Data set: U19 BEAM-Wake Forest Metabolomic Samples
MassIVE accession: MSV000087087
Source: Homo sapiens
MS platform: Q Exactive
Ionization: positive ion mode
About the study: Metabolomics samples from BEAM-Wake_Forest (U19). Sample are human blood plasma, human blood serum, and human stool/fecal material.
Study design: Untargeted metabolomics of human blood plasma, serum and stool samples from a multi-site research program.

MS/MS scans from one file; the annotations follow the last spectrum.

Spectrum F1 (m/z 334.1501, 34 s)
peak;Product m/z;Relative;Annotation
1;137.0601;100;C8H9O2+
2;125.0236;20;C6H5O3+
3;155.0341;16;C7H7O4+
4;138.0634;8;
5;85.0285;7;C4H5O2+
6;137.0238;6;C7H5O3+
7;187.1446;5;
8;122.0714;5;
9;168.0591;4;
10;220.1194;4;
Spectrum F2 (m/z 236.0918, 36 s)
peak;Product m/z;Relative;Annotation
1;120.0810;100;C8H10N+
2;236.0918;67;precursor
3;155.1068;34;
4;190.0867;14;C11H12NO2+ loss of CH2O2
5;172.0970;13;
6;191.0820;11;
7;101.0598;11;C5H9O2+
8;144.1022;8;
9;192.0660;8;C10H10NO3+ loss of C2H4O
10;162.0913;8;C10H12NO+ loss of C2H2O3
Spectrum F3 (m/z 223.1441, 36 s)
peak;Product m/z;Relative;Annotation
1;223.1441;100;precursor
2;101.0598;55;C5H9O2+
3;120.0810;47;C8H10N+
4;123.0918;44;C7H11N2+
5;178.0865;31;C10H12NO2+ loss of C2H7N
6;107.0492;30;C7H7O+
7;55.0547;23;C4H7+
8;118.0864;20;C5H12NO2+
9;206.1179;11;C12H16NO2+ loss of NH3
10;206.0817;11;
Spectrum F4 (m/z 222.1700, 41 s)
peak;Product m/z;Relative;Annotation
1;141.0913;100;C8H13O2+ loss of C2H11NO2
2;120.0810;89;
3;108.0445;35;
4;97.0648;29;C6H9O+
5;159.1016;17;C8H15O3+ loss of C2H9NO
6;178.0500;12;
7;176.1071;12;
8;101.0598;10;C5H9O2+
9;107.0493;10;C7H7O+
10;177.1122;10;C8H17O4+ loss of C2H7N
Spectrum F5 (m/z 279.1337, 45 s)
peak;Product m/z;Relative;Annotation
1;261.1233;100;C14H17N2O3+ loss of H2O
2;279.1336;74;precursor
3;136.0761;24;C8H10NO+
4;116.0708;17;C5H10NO2+
5;262.1268;14;
6;81.0337;12;C5H5O+
7;101.0598;9;C5H9O2+
8;180.1019;9;C10H14NO2+ loss of C4H5NO2
9;234.1125;7;C13H16NO3+ loss of CH3NO
10;161.0712;7;C9H9N2O+
Spectrum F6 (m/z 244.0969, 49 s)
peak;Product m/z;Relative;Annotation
1;244.0970;100;precursor
2;123.0443;12;C7H7O2+
3;108.0445;8;C6H6NO+
4;86.0965;7;
5;122.0602;5;C7H8NO+
6;152.0709;4;C8H10NO2+ loss of C6H4O
7;72.0811;4;
8;126.0552;4;C6H8NO2+
9;100.1121;4;
10;127.0756;3;
Spectrum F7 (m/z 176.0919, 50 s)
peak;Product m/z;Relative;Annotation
1;97.0649;100;C6H9O+ loss of CH5NO3
2;141.0914;86;
3;141.0550;48;C7H9O3+ loss of H2O + NH3
4;113.0599;25;C6H9O2+ loss of CH5NO2
5;128.9511;22;
6;159.0653;19;C7H11O4+ loss of NH3
7;123.0807;18;
8;95.0855;14;
9;172.9527;11;
10;125.0029;9;
Spectrum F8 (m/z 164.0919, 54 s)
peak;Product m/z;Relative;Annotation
1;111.0442;100;C6H7O2+ loss of 2 H2O + NH3
2;101.0598;91;C5H9O2+ loss of CH5NO2
3;129.0549;91;C6H9O3+ loss of H2O + NH3
4;147.0654;42;C6H11O4+ loss of NH3
5;146.0603;24;
6;120.0810;22;
7;83.0493;16;C5H7O+ loss of CH7NO3
8;55.0547;15;C4H7+
9;136.0761;11;
10;69.0338;8;C4H5O+ loss of C2H9NO3

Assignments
F1 (334.1501): Composition C14H24NO8+; not identified further. Likely class: Organooxygen compounds.
F2 (236.0918): Ion C12H14NO4+, likely [M+H]+ of C12H13NO4; structure open.
F3 (223.1441): Composition C12H19N2O2+; not identified further.
F4 (222.1700): Composition C10H24NO4+; not identified further.
F5 (279.1337): Ion C14H19N2O4+, likely [M+H]+ of C14H18N2O4; structure open. Likely class: Carboxylic acids and derivatives.
Chance of each structure for C14H18N2O4 [M+H]+: 0.30 tyrosyl-proline, NC(Cc1ccc(O)cc1)C(=O)N1CCCC1C(=O)O; 0.70 other
F6 (244.0969): Ion formula probably C14H14NO3+.
F7 (176.0919): Composition C7H14NO4+; not identified further.
F8 (164.0919): Composition C6H14NO4+; not identified further.
